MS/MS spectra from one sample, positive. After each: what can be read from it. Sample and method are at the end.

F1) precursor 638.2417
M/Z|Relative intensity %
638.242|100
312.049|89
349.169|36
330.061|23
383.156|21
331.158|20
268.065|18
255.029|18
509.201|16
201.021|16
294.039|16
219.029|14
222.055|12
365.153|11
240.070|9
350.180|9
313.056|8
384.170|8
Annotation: Unassigned. It comes off at 3.9 min.

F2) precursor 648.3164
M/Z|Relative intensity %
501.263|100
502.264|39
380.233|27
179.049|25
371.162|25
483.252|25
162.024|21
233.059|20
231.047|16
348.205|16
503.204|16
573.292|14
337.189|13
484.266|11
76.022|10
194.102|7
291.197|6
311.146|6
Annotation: Unknown. It comes off at 3.9 min.

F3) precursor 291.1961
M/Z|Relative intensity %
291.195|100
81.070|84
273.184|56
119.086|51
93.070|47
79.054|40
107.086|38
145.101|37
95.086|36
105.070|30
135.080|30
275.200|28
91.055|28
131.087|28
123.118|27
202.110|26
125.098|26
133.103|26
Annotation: Level 3: related to the [M+H-H2O]+ ion of FA 18:4+1O, CCC=CCC1C(=O)C=CC1CCCCCCCC(=O)O, with +O (+15.9949 Da). Ion formula C18H27O3+. The scaffold is a hypothesis. It comes off at 3.9 min.
Annotated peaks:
  m/z 291.195 precursor
  m/z 273.184 C18H25O2+ (loss of H2O)
  m/z 145.101 C11H13+ (loss of C7H14O3)
  m/z 135.080 C9H11O+ (loss of C9H16O2)
  m/z 119.086 C9H11+ (loss of C9H16O3)
  m/z 107.086 C8H11+ (loss of C10H16O3)
  m/z 105.070 C8H9+ (loss of C10H18O3)
  m/z 95.086 C7H11+ (loss of C11H16O3)
  m/z 93.070 C7H9+ (loss of C11H18O3)
  m/z 91.055 C7H7+
  m/z 81.070 C6H9+
  m/z 79.054 C6H7+

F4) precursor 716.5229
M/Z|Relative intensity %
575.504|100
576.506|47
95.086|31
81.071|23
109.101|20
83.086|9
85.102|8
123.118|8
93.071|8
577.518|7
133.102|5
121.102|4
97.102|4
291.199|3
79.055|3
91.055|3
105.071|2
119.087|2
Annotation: PE 34:2, C39H74NO8P, [M+H]+; phosphatidylethanolamine by its class-specific fragments. It comes off at 3.9 min.
Annotated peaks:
  m/z 577.518 C37H69O4+ (loss of C2H6NO4P)
  m/z 575.504 C37H67O4+ (loss of C2H8NO4P)
  m/z 121.102 C9H13+
  m/z 109.101 C8H13+
  m/z 97.102 C7H13+
  m/z 95.086 C7H11+
  m/z 93.071 C7H9+
  m/z 85.102 C6H13+
  m/z 83.086 C6H11+
  m/z 81.071 C6H9+

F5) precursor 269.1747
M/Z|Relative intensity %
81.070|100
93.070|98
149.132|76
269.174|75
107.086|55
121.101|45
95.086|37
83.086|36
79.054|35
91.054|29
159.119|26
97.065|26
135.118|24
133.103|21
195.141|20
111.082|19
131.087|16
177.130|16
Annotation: Composition C15H25O4+; not identified further. It comes off at 4.0 min.
Annotated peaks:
  m/z 269.174 precursor
  m/z 149.132 C11H17+ (loss of C4H8O4)
  m/z 121.101 C9H13+ (loss of C6H12O4)
  m/z 107.086 C8H11+ (loss of C7H14O4)
  m/z 97.065 C6H9O+ (loss of C9H16O3)
  m/z 95.086 C7H11+ (loss of C8H14O4)
  m/z 93.070 C7H9+ (loss of C8H16O4)
  m/z 91.054 C7H7+ (loss of C8H18O4)
  m/z 83.086 C6H11+ (loss of C9H14O4)
  m/z 81.070 C6H9+ (loss of C9H16O4)
  m/z 79.054 C6H7+ (loss of C9H18O4)

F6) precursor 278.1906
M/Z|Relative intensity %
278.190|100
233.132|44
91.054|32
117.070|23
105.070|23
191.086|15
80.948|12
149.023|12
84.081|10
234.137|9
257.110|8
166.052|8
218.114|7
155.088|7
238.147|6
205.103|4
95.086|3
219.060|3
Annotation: Composition C20H24N+; not identified further. Likely class: Dibenzocycloheptenes. It comes off at 4.0 min.
Annotated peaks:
  m/z 278.190 precursor
  m/z 233.132 C18H17+ (loss of C2H7N)
  m/z 191.086 C15H11+ (loss of C5H13N)
  m/z 117.070 C9H9+ (loss of C11H15N)
  m/z 105.070 C8H9+ (loss of C12H15N)
  m/z 95.086 C7H11+ (loss of C13H13N)
  m/z 91.054 C7H7+ (loss of C13H17N)
  m/z 84.081 C5H10N+ (loss of C15H14)

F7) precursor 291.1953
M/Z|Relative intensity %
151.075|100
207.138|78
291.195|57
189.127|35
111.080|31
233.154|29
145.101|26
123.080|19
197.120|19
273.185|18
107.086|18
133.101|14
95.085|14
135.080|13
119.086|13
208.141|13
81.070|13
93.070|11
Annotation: Composition C18H27O3+; not identified further. It comes off at 4.0 min.
Annotated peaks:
  m/z 291.195 precursor
  m/z 273.185 C18H25O2+ (loss of H2O)
  m/z 233.154 C15H21O2+ (loss of C3H6O)
  m/z 207.138 C13H19O2+ (loss of C5H8O)
  m/z 189.127 C13H17O+ (loss of C5H10O2)
  m/z 151.075 C9H11O2+ (loss of C9H16O)
  m/z 145.101 C11H13+ (loss of C7H14O3)
  m/z 135.080 C9H11O+ (loss of C9H16O2)
  m/z 133.101 C10H13+ (loss of C8H14O3)
  m/z 123.080 C8H11O+ (loss of C10H16O2)
  m/z 119.086 C9H11+ (loss of C9H16O3)
  m/z 111.080 C7H11O+ (loss of C11H16O2)
  m/z 107.086 C8H11+ (loss of C10H16O3)
  m/z 95.085 C7H11+ (loss of C11H16O3)
  m/z 93.070 C7H9+ (loss of C11H18O3)
  m/z 81.070 C6H9+

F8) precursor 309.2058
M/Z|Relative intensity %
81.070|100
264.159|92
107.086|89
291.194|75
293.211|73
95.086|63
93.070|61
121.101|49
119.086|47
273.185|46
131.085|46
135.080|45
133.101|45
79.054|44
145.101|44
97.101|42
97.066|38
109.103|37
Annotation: Composition C18H29O4+; not identified further. It comes off at 4.0 min.
Annotated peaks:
  m/z 291.194 C18H27O3+ (loss of H2O)
  m/z 273.185 C18H25O2+ (loss of 2 H2O)
  m/z 145.101 C11H13+ (loss of C7H16O4)
  m/z 135.080 C9H11O+ (loss of C9H18O3)
  m/z 133.101 C10H13+ (loss of C8H16O4)
  m/z 131.085 C10H11+ (loss of C8H18O4)
  m/z 121.101 C9H13+ (loss of C9H16O4)
  m/z 119.086 C9H11+ (loss of C9H18O4)
  m/z 107.086 C8H11+
  m/z 97.101 C7H13+
  m/z 97.066 C6H9O+
  m/z 95.086 C7H11+
  m/z 93.070 C7H9+
  m/z 81.070 C6H9+
  m/z 79.054 C6H7+

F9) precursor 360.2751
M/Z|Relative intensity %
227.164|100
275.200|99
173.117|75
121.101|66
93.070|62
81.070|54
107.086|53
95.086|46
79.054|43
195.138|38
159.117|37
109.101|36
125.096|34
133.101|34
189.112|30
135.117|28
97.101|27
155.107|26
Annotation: C19H38NO5+; most likely C19H34O5 as [M+NH4]+. No structure assigned. It comes off at 4.1 min.
Annotated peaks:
  m/z 275.200 C18H27O2+ (loss of CH11NO3)
  m/z 227.164 C13H23O3+ (loss of C6H15NO2)
  m/z 195.138 C12H19O2+ (loss of C7H19NO3)
  m/z 189.112 C9H17O4+ (loss of C10H21NO)
  m/z 173.117 C9H17O3+ (loss of C10H21NO2)
  m/z 159.117 C12H15+
  m/z 155.107 C9H15O2+
  m/z 135.117 C10H15+
  m/z 133.101 C10H13+
  m/z 125.096 C8H13O+
  m/z 121.101 C9H13+
  m/z 109.101 C8H13+
  m/z 107.086 C8H11+
  m/z 97.101 C7H13+
  m/z 95.086 C7H11+
  m/z 93.070 C7H9+
  m/z 81.070 C6H9+
  m/z 79.054 C6H7+

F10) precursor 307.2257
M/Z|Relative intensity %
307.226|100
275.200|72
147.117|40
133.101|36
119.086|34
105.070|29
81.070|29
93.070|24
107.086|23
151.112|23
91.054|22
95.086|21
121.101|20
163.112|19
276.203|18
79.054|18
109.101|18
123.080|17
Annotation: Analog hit: FA 18:2;O3 | [M+H-2H2O]+ | delta +14.0157 | +CH2. Ion formula C19H31O3+. The formula is firmer than the structure. It comes off at 4.1 min.
Annotated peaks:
  m/z 307.226 precursor
  m/z 275.200 C18H27O2+ (loss of CH4O)
  m/z 163.112 C11H15O+ (loss of C8H16O2)
  m/z 151.112 C10H15O+ (loss of C9H16O2)
  m/z 147.117 C11H15+ (loss of C8H16O3)
  m/z 133.101 C10H13+ (loss of C9H18O3)
  m/z 123.080 C8H11O+ (loss of C11H20O2)
  m/z 121.101 C9H13+ (loss of C10H18O3)
  m/z 119.086 C9H11+ (loss of C10H20O3)
  m/z 109.101 C8H13+ (loss of C11H18O3)
  m/z 107.086 C8H11+
  m/z 105.070 C8H9+
  m/z 95.086 C7H11+
  m/z 93.070 C7H9+
  m/z 91.054 C7H7+
  m/z 81.070 C6H9+
  m/z 79.054 C6H7+

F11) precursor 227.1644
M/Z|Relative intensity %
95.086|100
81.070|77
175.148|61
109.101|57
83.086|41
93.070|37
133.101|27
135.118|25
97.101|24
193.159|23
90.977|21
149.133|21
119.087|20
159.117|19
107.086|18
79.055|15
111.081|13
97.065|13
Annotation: Composition C13H23O3+; not identified further. It comes off at 4.1 min.
Annotated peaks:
  m/z 159.117 C12H15+ (loss of CH8O3)
  m/z 149.133 C11H17+ (loss of C2H6O3)
  m/z 133.101 C10H13+ (loss of C3H10O3)
  m/z 111.081 C7H11O+ (loss of C6H12O2)
  m/z 109.101 C8H13+ (loss of C5H10O3)
  m/z 107.086 C8H11+ (loss of C5H12O3)
  m/z 97.101 C7H13+ (loss of C6H10O3)
  m/z 97.065 C6H9O+ (loss of C7H14O2)
  m/z 95.086 C7H11+ (loss of C6H12O3)
  m/z 93.070 C7H9+ (loss of C6H14O3)
  m/z 83.086 C6H11+ (loss of C7H12O3)
  m/z 81.070 C6H9+ (loss of C7H14O3)
  m/z 79.055 C6H7+ (loss of C7H16O3)

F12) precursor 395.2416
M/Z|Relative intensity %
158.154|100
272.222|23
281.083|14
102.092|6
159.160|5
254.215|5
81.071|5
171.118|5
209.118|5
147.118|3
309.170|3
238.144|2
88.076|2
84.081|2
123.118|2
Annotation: Not annotated. It comes off at 4.1 min.

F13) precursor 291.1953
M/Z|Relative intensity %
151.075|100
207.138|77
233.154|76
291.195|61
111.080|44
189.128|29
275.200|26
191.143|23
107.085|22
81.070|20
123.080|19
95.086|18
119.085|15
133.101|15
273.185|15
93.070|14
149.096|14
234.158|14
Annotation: Composition C18H27O3+; not identified further. It comes off at 4.1 min.
Annotated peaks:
  m/z 291.195 precursor
  m/z 273.185 C18H25O2+ (loss of H2O)
  m/z 233.154 C15H21O2+ (loss of C3H6O)
  m/z 207.138 C13H19O2+ (loss of C5H8O)
  m/z 191.143 C13H19O+ (loss of C5H8O2)
  m/z 189.128 C13H17O+ (loss of C5H10O2)
  m/z 151.075 C9H11O2+ (loss of C9H16O)
  m/z 149.096 C10H13O+ (loss of C8H14O2)
  m/z 133.101 C10H13+ (loss of C8H14O3)
  m/z 123.080 C8H11O+ (loss of C10H16O2)
  m/z 119.085 C9H11+ (loss of C9H16O3)
  m/z 111.080 C7H11O+ (loss of C11H16O2)
  m/z 107.085 C8H11+ (loss of C10H16O3)
  m/z 95.086 C7H11+ (loss of C11H16O3)
  m/z 93.070 C7H9+ (loss of C11H18O3)
  m/z 81.070 C6H9+

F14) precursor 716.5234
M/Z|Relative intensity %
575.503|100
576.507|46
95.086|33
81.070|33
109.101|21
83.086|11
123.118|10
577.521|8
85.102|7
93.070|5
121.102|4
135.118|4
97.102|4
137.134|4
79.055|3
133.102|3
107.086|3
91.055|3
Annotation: Level 3: PE 34:2 | C39H74NO8P | [M+H]+. It comes off at 4.1 min.
Annotated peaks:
  m/z 577.521 C37H69O4+ (loss of C2H6NO4P)
  m/z 575.503 C37H67O4+ (loss of C2H8NO4P)
  m/z 135.118 C10H15+
  m/z 121.102 C9H13+
  m/z 109.101 C8H13+
  m/z 97.102 C7H13+
  m/z 95.086 C7H11+
  m/z 93.070 C7H9+
  m/z 85.102 C6H13+
  m/z 83.086 C6H11+
  m/z 81.070 C6H9+

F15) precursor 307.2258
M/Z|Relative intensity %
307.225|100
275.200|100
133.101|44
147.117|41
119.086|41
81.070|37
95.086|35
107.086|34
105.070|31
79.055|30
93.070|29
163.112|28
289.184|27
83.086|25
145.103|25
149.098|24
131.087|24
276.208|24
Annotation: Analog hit: FA 18:2;O3 | [M+H-2H2O]+ | delta +14.0157 | +CH2. That gives C19H31O3+. Most simply one more CH2 (methylated form or homolog), position undetermined. The link is tentative. It comes off at 4.2 min.
Annotated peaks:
  m/z 307.225 precursor
  m/z 275.200 C18H27O2+ (loss of CH4O)
  m/z 163.112 C11H15O+ (loss of C8H16O2)
  m/z 147.117 C11H15+ (loss of C8H16O3)
  m/z 133.101 C10H13+ (loss of C9H18O3)
  m/z 119.086 C9H11+ (loss of C10H20O3)
  m/z 107.086 C8H11+
  m/z 105.070 C8H9+
  m/z 95.086 C7H11+
  m/z 93.070 C7H9+
  m/z 83.086 C6H11+
  m/z 81.070 C6H9+
  m/z 79.055 C6H7+

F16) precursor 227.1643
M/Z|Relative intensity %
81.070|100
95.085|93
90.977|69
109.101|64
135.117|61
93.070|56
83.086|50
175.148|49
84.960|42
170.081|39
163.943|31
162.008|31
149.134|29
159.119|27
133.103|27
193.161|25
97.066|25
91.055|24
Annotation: Composition C13H23O3+; not identified further. It comes off at 4.2 min.
Annotated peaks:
  m/z 135.117 C10H15+ (loss of C3H8O3)
  m/z 109.101 C8H13+ (loss of C5H10O3)
  m/z 97.066 C6H9O+ (loss of C7H14O2)
  m/z 95.085 C7H11+ (loss of C6H12O3)
  m/z 93.070 C7H9+ (loss of C6H14O3)
  m/z 91.055 C7H7+ (loss of C6H16O3)
  m/z 83.086 C6H11+ (loss of C7H12O3)
  m/z 81.070 C6H9+ (loss of C7H14O3)

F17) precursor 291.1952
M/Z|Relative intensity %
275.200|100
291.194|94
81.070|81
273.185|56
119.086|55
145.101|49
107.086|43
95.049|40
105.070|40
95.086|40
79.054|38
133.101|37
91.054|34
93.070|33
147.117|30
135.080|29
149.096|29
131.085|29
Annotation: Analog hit: 8-[3-oxo-2-[(E)-pent-2-enyl]cyclopenten-1-yl]octanoic acid | CCC=CCC1=C(CCCCCCCC(=O)O)CCC1=O | [M+H]+ | delta -2.0157 | -H2. Likely C18H26O3, observed as [M+H]+. Treat the relationship as a lead only. It comes off at 4.2 min.
Annotated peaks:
  m/z 291.194 precursor
  m/z 273.185 C18H25O2+ (loss of H2O)
  m/z 149.096 C10H13O+ (loss of C8H14O2)
  m/z 147.117 C11H15+ (loss of C7H12O3)
  m/z 145.101 C11H13+ (loss of C7H14O3)
  m/z 135.080 C9H11O+ (loss of C9H16O2)
  m/z 133.101 C10H13+ (loss of C8H14O3)
  m/z 131.085 C10H11+ (loss of C8H16O3)
  m/z 119.086 C9H11+ (loss of C9H16O3)
  m/z 107.086 C8H11+ (loss of C10H16O3)
  m/z 105.070 C8H9+ (loss of C10H18O3)
  m/z 95.086 C7H11+ (loss of C11H16O3)
  m/z 95.049 C6H7O+ (loss of C12H20O2)
  m/z 93.070 C7H9+ (loss of C11H18O3)
  m/z 91.054 C7H7+
  m/z 81.070 C6H9+
  m/z 79.054 C6H7+

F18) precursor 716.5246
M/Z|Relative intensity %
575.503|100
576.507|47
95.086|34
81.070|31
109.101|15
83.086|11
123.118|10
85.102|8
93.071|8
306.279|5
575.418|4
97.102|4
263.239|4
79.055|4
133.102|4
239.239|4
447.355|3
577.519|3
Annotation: PE 34:2, C39H74NO8P, [M+H]+; phosphatidylethanolamine by its class-specific fragments. It comes off at 4.2 min.
Annotated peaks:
  m/z 575.503 C37H67O4+ (loss of C2H8NO4P)
  m/z 306.279 C20H36NO+
  m/z 109.101 C8H13+
  m/z 97.102 C7H13+
  m/z 95.086 C7H11+
  m/z 93.071 C7H9+
  m/z 85.102 C6H13+
  m/z 83.086 C6H11+
  m/z 81.070 C6H9+
  m/z 79.055 C6H7+

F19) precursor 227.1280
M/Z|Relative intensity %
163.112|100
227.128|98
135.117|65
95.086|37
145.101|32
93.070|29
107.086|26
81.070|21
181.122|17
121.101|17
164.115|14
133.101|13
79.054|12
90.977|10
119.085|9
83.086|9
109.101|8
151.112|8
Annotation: Composition C12H19O4+; not identified further. It comes off at 4.3 min.
Annotated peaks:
  m/z 227.128 precursor
  m/z 181.122 C11H17O2+ (loss of CH2O2)
  m/z 163.112 C11H15O+ (loss of CH2O2 + H2O)
  m/z 151.112 C10H15O+ (loss of C2H4O3)
  m/z 145.101 C11H13+ (loss of CH6O4)
  m/z 135.117 C10H15+ (loss of C2H4O4)
  m/z 133.101 C10H13+ (loss of C2H6O4)
  m/z 121.101 C9H13+ (loss of C3H6O4)
  m/z 119.085 C9H11+ (loss of C3H8O4)
  m/z 109.101 C8H13+ (loss of C4H6O4)
  m/z 107.086 C8H11+ (loss of C4H8O4)
  m/z 95.086 C7H11+ (loss of C5H8O4)
  m/z 93.070 C7H9+ (loss of C5H10O4)
  m/z 83.086 C6H11+ (loss of C6H8O4)
  m/z 81.070 C6H9+ (loss of C6H10O4)
  m/z 79.054 C6H7+ (loss of C6H12O4)

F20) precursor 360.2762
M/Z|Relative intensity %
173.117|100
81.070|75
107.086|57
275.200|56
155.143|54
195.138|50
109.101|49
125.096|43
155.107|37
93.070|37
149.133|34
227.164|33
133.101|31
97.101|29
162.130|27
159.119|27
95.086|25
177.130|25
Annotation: C19H38NO5+; most likely C19H34O5 as [M+NH4]+. No structure assigned. Likely class: Fatty Acyls. It comes off at 4.3 min.
Annotated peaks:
  m/z 275.200 C18H27O2+ (loss of CH11NO3)
  m/z 227.164 C13H23O3+ (loss of C6H15NO2)
  m/z 195.138 C12H19O2+ (loss of C7H19NO3)
  m/z 173.117 C9H17O3+ (loss of C10H21NO2)
  m/z 155.143 C10H19O+
  m/z 155.107 C9H15O2+
  m/z 149.133 C11H17+
  m/z 133.101 C10H13+
  m/z 125.096 C8H13O+
  m/z 109.101 C8H13+
  m/z 107.086 C8H11+
  m/z 97.101 C7H13+
  m/z 95.086 C7H11+
  m/z 93.070 C7H9+
  m/z 81.070 C6H9+

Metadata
Source: Zea mays
MS platform: Q-Exactive
Preparation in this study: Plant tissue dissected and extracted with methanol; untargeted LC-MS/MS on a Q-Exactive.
Treatment: untreated control
Extract: methanol
Material: corn plant tissue
Study: Corn-Bacillus Interaction V
